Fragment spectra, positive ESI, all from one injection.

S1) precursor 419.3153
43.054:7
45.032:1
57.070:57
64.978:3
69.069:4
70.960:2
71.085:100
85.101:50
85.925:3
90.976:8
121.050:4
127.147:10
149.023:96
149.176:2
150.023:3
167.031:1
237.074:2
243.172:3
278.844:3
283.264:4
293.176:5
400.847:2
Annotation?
Fragment formulas: 149.023 C8H5O3+, 127.147 C9H19+, 85.101 C6H13+, 71.085 C5H11+, 57.070 C4H9+, 43.054 C3H7+. Bis(3,5,5-trimethylhexyl) phthalate, C26H42O4, [M+H]+, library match (level 2). SMILES CC(CCOC(=O)c1ccccc1C(=O)OCCC(C)CC(C)(C)C)CC(C)(C)C The isomer Diisononyl phthalate (CC(C)CCCCCCOC(=O)c1ccccc1C(=O)OCCCCCCC(C)C) fits about as well.

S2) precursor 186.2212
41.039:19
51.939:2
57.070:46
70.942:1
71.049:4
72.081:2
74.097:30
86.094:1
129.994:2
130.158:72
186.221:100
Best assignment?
Ion formula C12H28N+; adduct and structure open. Likely class: Organonitrogen compounds. (p = 1.00).

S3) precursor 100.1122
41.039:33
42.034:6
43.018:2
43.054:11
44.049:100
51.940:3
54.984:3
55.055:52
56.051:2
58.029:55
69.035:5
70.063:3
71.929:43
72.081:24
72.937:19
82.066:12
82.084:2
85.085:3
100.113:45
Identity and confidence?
Fragment formulas: 72.081 C4H10N+, 55.055 C4H7+, 44.049 C2H6N+, 41.039 C3H5+. C6H14N+; most likely C6H13N as [M+H]+. No structure assigned. (p = 0.96).
Chance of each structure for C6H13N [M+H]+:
CC1CCCCN1: 13%
Cyclohexylamine, NC1CCCCC1: 6%
2,5-dimethylpyrrolidine, CC1CCC(C)N1: 3%
not listed: 78%

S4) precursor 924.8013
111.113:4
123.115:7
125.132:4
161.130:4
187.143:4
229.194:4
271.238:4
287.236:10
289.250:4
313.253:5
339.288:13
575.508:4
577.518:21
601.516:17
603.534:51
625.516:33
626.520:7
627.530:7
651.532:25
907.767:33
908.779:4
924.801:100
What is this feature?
[M+NH4]+ of TG 56:6, C59H102O6 (rule-based lipid annotation).

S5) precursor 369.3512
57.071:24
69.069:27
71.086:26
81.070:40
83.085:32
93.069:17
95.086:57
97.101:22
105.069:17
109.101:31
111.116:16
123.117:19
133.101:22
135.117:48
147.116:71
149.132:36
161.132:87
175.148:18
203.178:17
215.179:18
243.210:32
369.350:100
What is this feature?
Ion formula C27H45+; adduct and structure open. Likely class: Steroids and steroid derivatives. (p = 1.00).

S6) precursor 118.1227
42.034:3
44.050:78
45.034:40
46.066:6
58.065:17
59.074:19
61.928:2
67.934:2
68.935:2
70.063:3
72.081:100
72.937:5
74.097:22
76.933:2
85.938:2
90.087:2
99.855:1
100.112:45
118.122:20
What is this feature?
Main product ions: 72.081 C4H10N+, 44.050 C2H6N+. N,N-Diethylethanolamine, C6H15NO, [M+H]+, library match (level 2). SMILES CCN(CC)CCO.

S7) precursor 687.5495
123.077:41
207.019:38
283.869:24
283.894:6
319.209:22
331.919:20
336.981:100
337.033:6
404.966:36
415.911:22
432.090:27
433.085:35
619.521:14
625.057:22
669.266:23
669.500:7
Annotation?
Unknown.

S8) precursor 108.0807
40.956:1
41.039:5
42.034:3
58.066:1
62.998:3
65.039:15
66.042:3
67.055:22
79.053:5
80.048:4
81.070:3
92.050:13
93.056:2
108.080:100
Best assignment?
Losses: C2H3N (acetonitrile) to 67.055. C7H9N, seen as [M+H]+. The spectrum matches 2,6-Dimethylpyridine, Cc1cccc(C)n1 (MSI level 2). Class: Organoheterocyclic compounds / Pyridines and derivatives.

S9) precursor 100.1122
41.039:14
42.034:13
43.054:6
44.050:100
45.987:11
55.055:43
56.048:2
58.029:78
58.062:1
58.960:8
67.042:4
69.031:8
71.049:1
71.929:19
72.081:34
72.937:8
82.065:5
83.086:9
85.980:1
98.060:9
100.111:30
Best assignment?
Peaks explained: 72.081 C4H10N+, 55.055 C4H7+, 44.050 C2H6N+, 41.039 C3H5+. C6H14N+; most likely C6H13N as [M+H]+. No structure assigned. (p = 0.96).
Chance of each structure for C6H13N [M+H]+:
CC1CCCCN1: 13%
Cyclohexylamine, NC1CCCCC1: 6%
2,5-dimethylpyrrolidine, CC1CCC(C)N1: 3%
not listed: 78%

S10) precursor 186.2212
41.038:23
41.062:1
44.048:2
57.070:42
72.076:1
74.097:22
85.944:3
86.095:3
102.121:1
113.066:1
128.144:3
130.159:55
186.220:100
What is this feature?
Ion formula C12H28N+; adduct and structure open. Likely class: Organonitrogen compounds. (p = 1.00).

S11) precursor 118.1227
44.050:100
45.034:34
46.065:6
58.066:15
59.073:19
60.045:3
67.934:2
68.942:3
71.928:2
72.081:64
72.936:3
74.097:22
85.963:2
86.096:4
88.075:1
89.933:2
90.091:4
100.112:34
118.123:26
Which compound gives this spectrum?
Putatively N,N-Diethylethanolamine (C6H15NO, [M+H]+): CCN(CC)CCO.

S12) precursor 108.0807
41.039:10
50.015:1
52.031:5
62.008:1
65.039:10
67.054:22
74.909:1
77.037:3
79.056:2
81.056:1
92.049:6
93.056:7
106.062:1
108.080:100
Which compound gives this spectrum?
[M+H]+ of 2,6-Dimethylpyridine (C7H9N); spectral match. Cc1cccc(C)n1 Alternative with the same formula: 3,5-Dimethylpyridine (Cc1cncc(C)c1).

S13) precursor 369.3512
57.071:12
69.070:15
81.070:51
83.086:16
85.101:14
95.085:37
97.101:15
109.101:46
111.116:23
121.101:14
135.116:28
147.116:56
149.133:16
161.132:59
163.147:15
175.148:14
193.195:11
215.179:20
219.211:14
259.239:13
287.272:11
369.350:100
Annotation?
Main product ions: 161.132 C12H17+, 147.116 C11H15+. Ion formula C27H45+; adduct and structure open. Likely class: Steroids and steroid derivatives. (p = 1.00).

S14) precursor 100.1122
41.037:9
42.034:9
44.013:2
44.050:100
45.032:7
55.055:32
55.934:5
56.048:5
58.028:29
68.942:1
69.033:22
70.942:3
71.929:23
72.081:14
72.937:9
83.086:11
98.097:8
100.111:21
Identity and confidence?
C6H14N+; most likely C6H13N as [M+H]+. No structure assigned. (p = 0.96).
Chance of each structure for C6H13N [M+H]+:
CC1CCCCN1: 13%
Cyclohexylamine, NC1CCCCC1: 6%
2,5-dimethylpyrrolidine, CC1CCC(C)N1: 3%
not listed: 78%

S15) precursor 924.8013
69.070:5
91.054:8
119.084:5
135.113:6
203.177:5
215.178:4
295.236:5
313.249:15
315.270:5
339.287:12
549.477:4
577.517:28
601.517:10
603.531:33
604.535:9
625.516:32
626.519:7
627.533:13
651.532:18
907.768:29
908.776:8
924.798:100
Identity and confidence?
Lipid: TG 56:6 (C59H102O6, [M+NH4]+).

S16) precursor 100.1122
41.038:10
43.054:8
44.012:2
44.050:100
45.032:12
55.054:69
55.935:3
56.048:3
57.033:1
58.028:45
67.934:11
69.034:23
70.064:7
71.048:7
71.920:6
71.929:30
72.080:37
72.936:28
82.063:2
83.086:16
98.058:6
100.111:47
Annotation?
C6H14N+; most likely C6H13N as [M+H]+. No structure assigned. (p = 0.96).
Chance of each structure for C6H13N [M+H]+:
CC1CCCCN1: 13%
Cyclohexylamine, NC1CCCCC1: 6%
2,5-dimethylpyrrolidine, CC1CCC(C)N1: 3%
not listed: 78%

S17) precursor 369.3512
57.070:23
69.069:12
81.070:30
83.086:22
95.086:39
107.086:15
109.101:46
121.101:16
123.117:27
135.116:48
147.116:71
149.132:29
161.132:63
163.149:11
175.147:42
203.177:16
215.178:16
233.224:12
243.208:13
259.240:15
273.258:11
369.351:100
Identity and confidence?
Ion formula C27H45+; adduct and structure open. Likely class: Steroids and steroid derivatives. (p = 1.00).

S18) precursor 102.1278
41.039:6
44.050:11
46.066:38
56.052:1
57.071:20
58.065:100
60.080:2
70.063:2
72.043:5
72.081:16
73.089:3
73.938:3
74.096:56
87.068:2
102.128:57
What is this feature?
Assigned ions: 74.096 C4H12N+, 72.081 C4H10N+, 58.065 C3H8N+, 46.066 C2H8N+. Ion formula C6H16N+; adduct and structure open. Likely class: Organonitrogen compounds. (p = 1.00).

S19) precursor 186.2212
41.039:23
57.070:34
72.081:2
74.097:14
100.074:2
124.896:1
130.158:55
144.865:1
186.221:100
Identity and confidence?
Ion formula C12H28N+; adduct and structure open. (p = 1.00).

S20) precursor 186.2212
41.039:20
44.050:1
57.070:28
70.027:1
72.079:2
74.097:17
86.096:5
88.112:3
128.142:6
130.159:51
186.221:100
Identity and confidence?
Fragment formulas: 130.159 C8H20N+, 57.070 C4H9+, 41.039 C3H5+. Ion formula C12H28N+; adduct and structure open. Likely class: Organonitrogen compounds. (p = 1.00).

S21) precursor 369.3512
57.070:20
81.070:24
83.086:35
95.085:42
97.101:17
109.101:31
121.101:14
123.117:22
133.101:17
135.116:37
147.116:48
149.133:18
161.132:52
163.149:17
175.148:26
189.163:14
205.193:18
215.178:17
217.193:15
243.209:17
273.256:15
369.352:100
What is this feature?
Ion formula C27H45+; adduct and structure open. Likely class: Steroids and steroid derivatives. (p = 1.00).

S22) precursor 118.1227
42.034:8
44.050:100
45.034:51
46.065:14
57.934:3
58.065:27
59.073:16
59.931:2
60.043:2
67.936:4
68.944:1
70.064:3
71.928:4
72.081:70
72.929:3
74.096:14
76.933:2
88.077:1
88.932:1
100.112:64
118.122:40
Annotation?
Level 2: N,N-Diethylethanolamine | C6H15NO | [M+H]+ | C(C)N(CC)CCO.

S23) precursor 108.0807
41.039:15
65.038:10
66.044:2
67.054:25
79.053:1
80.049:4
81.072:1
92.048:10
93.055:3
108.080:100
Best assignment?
C7H9N, seen as [M+H]+. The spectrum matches 2,6-Dimethylpyridine, Cc1cccc(C)n1 (MSI level 2).

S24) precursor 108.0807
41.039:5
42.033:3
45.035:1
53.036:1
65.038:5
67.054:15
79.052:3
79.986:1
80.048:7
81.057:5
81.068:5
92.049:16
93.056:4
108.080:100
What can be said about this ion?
Fragment formulas: 92.049 C6H6N+, 67.054 C5H7+, 41.039 C3H5+. Ion formula C7H10N+; adduct and structure open. Likely class: Pyridines and derivatives. (p = 1.00).

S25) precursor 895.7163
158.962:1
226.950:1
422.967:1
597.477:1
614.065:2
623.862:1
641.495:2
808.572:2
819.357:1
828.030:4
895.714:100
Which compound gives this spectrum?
No annotation.

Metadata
Species: Homo sapiens
Mass spectrometer: 6545 Q-TOF LC/MS
Study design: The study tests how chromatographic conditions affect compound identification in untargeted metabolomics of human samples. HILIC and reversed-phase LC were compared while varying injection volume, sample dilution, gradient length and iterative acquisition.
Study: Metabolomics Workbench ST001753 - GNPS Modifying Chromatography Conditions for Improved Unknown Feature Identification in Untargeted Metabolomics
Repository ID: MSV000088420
